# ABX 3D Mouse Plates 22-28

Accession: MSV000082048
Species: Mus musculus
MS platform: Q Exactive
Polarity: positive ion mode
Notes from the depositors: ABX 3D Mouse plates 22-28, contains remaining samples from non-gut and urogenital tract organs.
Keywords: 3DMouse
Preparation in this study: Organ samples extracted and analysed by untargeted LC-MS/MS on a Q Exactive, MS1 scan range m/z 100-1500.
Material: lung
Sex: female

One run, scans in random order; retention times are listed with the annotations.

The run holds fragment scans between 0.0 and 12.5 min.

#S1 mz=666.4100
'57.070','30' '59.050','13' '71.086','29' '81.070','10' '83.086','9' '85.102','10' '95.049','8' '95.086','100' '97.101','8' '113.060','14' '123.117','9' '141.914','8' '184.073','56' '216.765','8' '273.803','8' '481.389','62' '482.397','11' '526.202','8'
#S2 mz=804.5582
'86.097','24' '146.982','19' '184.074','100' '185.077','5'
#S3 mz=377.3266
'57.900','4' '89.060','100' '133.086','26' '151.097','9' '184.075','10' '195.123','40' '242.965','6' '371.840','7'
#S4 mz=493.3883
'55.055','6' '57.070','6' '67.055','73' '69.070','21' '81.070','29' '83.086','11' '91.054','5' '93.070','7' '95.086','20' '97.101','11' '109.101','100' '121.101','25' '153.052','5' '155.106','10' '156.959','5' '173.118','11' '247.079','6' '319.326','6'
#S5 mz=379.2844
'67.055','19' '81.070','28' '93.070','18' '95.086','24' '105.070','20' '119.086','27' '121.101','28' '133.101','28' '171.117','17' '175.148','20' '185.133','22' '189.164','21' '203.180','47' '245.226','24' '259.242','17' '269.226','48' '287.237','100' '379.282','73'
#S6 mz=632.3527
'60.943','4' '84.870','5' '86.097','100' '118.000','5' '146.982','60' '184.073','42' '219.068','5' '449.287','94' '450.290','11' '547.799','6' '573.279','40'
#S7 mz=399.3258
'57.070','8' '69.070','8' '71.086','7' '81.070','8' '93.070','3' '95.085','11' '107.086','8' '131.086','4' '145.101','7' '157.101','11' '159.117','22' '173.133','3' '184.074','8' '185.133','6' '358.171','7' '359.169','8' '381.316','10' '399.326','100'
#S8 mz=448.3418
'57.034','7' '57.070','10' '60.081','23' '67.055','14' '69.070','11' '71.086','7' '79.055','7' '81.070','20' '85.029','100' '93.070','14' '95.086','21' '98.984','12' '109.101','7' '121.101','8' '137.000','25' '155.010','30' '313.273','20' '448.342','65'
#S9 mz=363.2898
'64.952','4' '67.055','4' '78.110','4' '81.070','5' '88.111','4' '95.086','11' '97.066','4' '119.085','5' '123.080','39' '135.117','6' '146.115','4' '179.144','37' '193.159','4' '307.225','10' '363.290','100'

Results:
S1 (666.4100): Level 3: PC 28:6 | C36H60NO8P | [M+H]+. It comes off at 7.6 min.
S2 (804.5582): [M+H]+ of PC 38:7, C46H78NO8P. (p = 0.97). It comes off at 8.7 min.
S3 (377.3266): C21H45O5+; most likely C21H44O5 as [M+H]+. No structure assigned. Class: Organooxygen compounds. It comes off at 7.5 min.
Possible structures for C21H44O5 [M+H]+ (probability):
- 2-[2-[2-(2-tridecoxyethoxy)ethoxy]ethoxy]ethanol, CCCCCCCCCCCCCOCCOCCOCCOCCO 0.46
- 2-[2-[2-[2-(11-methyldodecoxy)ethoxy]ethoxy]ethoxy]ethanol, CC(C)CCCCCCCCCCOCCOCCOCCOCCO 0.03
- not listed 0.51
S4 (493.3883): The ion is C30H53O5+. (p = 0.92). It comes off at 8.9 min.
S5 (379.2844): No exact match. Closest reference: MG 18:3 ([M+H]+ 353.2686), shifted by +26.0157 (+C2H2). (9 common, 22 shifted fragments) Formula C23H38O4, [M+H]+. The scaffold is a hypothesis. It comes off at 7.4 min.
S6 (632.3527): C29H56NO10P, [M+Na]+: PC 21:1;O2 or an isomer (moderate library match). (phosphatidylcholine). It comes off at 6.4 min.
S7 (399.3258): Level 4: C27H43O2+. It comes off at 7.8 min.
S8 (448.3418): The ion is C27H46NO4+. Class: Fatty Acyls. It comes off at 6.5 min.
S9 (363.2898): The ion is C23H39O3+. Class: Fatty Acyls. It comes off at 8.0 min.
